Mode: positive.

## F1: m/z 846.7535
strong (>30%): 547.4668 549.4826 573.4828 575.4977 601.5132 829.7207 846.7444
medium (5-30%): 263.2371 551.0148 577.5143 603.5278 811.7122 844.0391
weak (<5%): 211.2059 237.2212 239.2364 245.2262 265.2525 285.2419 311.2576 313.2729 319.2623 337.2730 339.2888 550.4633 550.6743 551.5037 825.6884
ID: Assigned ions: 811.7122 C53H95O5+, 263.2371 C18H31O+. Lipid: TG 50:3 (C53H96O6, [M+NH4]+). tR 10.2 min.

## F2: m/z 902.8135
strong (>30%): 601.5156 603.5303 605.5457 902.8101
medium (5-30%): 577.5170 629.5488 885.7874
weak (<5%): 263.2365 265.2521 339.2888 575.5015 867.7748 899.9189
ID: Fragment formulas: 603.5303 C39H71O4+, 601.5156 C39H69O4+. [M+NH4]+ of TG 54:3, C57H104O6 (rule-based lipid annotation). tR 10.7 min.

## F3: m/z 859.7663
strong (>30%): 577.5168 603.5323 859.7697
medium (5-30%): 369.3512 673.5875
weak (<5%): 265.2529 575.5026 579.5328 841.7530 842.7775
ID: Ion C55H103O6+, likely [M+H]+ of C55H102O6; structure open. tR 10.7 min.

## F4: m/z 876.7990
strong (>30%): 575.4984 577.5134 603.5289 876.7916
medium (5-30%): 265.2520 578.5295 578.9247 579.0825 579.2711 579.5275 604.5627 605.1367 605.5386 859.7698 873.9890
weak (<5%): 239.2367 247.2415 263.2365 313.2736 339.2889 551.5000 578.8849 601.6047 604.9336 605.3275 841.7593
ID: Assigned ions: 859.7698 C55H103O6+, 604.5627 C39H74NO3+, 339.2889 C21H39O3+, 313.2736 C19H37O3+, 265.2520 C18H33O+. Level 3: TG 52:2 | C55H102O6 | [M+NH4]+. tR 10.7 min.

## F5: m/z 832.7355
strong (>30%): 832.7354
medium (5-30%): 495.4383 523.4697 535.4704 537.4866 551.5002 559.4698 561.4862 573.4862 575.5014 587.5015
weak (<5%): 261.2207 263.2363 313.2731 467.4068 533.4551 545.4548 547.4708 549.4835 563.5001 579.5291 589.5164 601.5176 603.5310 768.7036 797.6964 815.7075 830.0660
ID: Assigned ions: 535.4704 C34H63O4+, 495.4383 C31H59O4+. [M+NH4]+ of TG 49:3, C52H94O6 (rule-based lipid annotation). Sum composition; the individual chains are not resolved. tR 10.1 min.

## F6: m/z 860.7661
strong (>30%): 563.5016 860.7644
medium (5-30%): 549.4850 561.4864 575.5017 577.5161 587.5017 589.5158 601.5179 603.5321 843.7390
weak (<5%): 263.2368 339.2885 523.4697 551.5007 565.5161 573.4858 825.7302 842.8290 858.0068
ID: Fragment formulas: 601.5179 C39H69O4+, 563.5016 C36H67O4+, 561.4864 C36H65O4+. [M+NH4]+ of TG 51:3, C54H98O6 (rule-based lipid annotation). tR 10.4 min.

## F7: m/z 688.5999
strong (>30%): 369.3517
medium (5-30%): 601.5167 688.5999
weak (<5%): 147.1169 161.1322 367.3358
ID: CE 20:5, C47H74O2, [M+NH4]+; cholesteryl ester by its class-specific fragments. tR 10.5 min.

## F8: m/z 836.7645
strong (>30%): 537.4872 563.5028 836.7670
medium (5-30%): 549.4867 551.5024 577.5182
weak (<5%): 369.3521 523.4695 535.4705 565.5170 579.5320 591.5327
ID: Main product ions: 563.5028 C36H67O4+, 537.4872 C34H65O4+. Level 3: TG 49:1 | C52H98O6 | [M+NH4]+. tR 10.5 min.

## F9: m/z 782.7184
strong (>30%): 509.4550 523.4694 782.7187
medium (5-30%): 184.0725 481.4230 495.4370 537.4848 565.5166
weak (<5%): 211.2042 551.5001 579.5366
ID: Peaks explained: 565.5166 C36H69O4+, 551.5001 C35H67O4+, 537.4848 C34H65O4+, 523.4694 C33H63O4+, 509.4550 C32H61O4+, 481.4230 C30H57O4+. triacylglycerol; TG 45:0; C48H92O6; [M+NH4]+. tR 10.2 min.

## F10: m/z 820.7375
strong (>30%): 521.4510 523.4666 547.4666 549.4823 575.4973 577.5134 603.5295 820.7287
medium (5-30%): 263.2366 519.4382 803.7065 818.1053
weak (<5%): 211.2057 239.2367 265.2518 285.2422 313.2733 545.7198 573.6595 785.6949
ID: Fragment formulas: 803.7065 C51H95O6+, 519.4382 C33H59O4+, 263.2366 C18H31O+. Level 3: TG 48:2 | C51H94O6 | [M+NH4]+. tR 10.2 min.

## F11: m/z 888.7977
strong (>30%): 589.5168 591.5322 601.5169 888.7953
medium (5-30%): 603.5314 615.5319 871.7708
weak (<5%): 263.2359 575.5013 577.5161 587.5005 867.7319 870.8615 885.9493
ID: Assigned ions: 603.5314 C39H71O4+, 601.5169 C39H69O4+, 591.5322 C38H71O4+, 589.5168 C38H69O4+. Lipid: TG 53:3 (C56H102O6, [M+NH4]+). tR 10.6 min.

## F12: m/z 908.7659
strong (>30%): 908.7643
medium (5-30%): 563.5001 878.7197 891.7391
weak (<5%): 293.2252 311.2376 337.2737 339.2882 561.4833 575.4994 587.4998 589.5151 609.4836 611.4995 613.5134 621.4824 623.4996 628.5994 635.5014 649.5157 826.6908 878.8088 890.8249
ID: Assigned ions: 891.7391 C58H99O6+, 878.7197 C56H96NO6+, 563.5001 C36H67O4+. Composition C58H102NO6+; not identified further. tR 10.2 min.

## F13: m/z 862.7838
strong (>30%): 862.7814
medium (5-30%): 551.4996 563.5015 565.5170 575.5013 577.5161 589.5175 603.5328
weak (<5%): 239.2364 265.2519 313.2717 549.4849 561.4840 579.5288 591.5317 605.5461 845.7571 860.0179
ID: Fragment formulas: 589.5175 C38H69O4+, 577.5161 C37H69O4+, 565.5170 C36H69O4+, 563.5015 C36H67O4+. [M+NH4]+ of TG 51:2, C54H100O6 (rule-based lipid annotation). tR 10.6 min.

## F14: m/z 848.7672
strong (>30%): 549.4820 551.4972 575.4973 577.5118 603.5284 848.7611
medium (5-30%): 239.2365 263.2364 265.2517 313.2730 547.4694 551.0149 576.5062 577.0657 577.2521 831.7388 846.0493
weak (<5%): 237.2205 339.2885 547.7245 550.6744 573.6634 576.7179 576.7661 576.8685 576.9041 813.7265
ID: Peaks explained: 831.7388 C53H99O6+, 547.4694 C35H63O4+, 313.2730 C19H37O3+, 263.2364 C18H31O+. triacylglycerol; TG 50:2; C53H98O6; [M+NH4]+. tR 10.4 min.

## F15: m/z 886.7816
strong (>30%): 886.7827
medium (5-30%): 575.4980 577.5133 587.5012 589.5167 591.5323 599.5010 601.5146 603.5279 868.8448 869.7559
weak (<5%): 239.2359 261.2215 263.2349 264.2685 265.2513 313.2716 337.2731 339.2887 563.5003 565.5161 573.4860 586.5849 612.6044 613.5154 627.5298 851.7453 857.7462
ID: Main product ions: 869.7559 C56H101O6+, 601.5146 C39H69O4+, 599.5010 C39H67O4+, 591.5323 C38H71O4+, 589.5167 C38H69O4+, 587.5012 C38H67O4+. Lipid: TG 53:4 (C56H100O6, [M+NH4]+). tR 10.4 min.

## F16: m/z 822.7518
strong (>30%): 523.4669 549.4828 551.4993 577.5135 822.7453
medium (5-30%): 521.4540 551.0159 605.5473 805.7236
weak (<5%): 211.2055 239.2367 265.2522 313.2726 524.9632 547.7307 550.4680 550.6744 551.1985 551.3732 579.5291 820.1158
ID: [M+NH4]+ of TG 48:1, C51H96O6 (rule-based lipid annotation). tR 10.4 min.

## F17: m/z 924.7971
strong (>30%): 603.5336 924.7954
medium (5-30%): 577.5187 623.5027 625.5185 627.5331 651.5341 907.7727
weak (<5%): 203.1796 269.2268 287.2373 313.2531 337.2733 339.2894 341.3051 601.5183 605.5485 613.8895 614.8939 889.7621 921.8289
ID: Main product ions: 907.7727 C59H103O6+, 627.5331 C41H71O4+, 625.5185 C41H69O4+, 623.5027 C41H67O4+, 603.5336 C39H71O4+, 577.5187 C37H69O4+. triacylglycerol; TG 56:6; C59H102O6; [M+NH4]+. Sum composition; the individual chains are not resolved. tR 10.5 min.

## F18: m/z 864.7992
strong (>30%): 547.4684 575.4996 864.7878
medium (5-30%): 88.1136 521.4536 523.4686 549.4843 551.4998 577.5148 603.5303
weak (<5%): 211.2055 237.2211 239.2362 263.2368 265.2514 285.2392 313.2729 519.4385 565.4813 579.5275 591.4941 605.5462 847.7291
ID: Fragments: 523.4686 C33H63O4+, 521.4536 C33H61O4+. Precursor ion composition C54H106NO6+; no structure assigned. tR 10.2 min.

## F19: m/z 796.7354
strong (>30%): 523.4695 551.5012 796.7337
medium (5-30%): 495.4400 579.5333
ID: Peaks explained: 551.5012 C35H67O4+, 523.4695 C33H63O4+, 495.4400 C31H59O4+. triacylglycerol; TG 46:0; C49H94O6; [M+NH4]+. tR 10.4 min.

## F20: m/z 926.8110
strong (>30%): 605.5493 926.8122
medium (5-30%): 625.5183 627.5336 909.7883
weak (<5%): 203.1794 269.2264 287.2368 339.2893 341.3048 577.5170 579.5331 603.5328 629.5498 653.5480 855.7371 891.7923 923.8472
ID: Peaks explained: 909.7883 C59H105O6+, 627.5336 C41H71O4+, 625.5183 C41H69O4+, 605.5493 C39H73O4+. Lipid: TG 56:5 (C59H104O6, [M+NH4]+). tR 10.6 min.

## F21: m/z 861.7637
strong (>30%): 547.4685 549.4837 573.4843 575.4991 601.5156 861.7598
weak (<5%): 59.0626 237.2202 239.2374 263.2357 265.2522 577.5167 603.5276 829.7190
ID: Assigned ions: 603.5276 C34H71N2O6+, 575.4991 C32H67N2O6+, 263.2357 C18H31O+. The ion is best explained as C53H101N2O6+. tR 10.2 min.

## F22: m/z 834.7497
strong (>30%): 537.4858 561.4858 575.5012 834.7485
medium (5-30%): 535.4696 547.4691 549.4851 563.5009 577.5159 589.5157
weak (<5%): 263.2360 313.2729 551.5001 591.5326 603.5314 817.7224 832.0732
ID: Main product ions: 561.4858 C36H65O4+, 537.4858 C34H65O4+. Lipid: TG 49:2 (C52H96O6, [M+NH4]+). tR 10.3 min.

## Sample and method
Preparation in this study: Plasma from 10-month-old offspring analysed by untargeted QTOF LC-MS; pooled plasma, experiment pool and lipid standard runs included.
Run details: run type: pooled QC
Study: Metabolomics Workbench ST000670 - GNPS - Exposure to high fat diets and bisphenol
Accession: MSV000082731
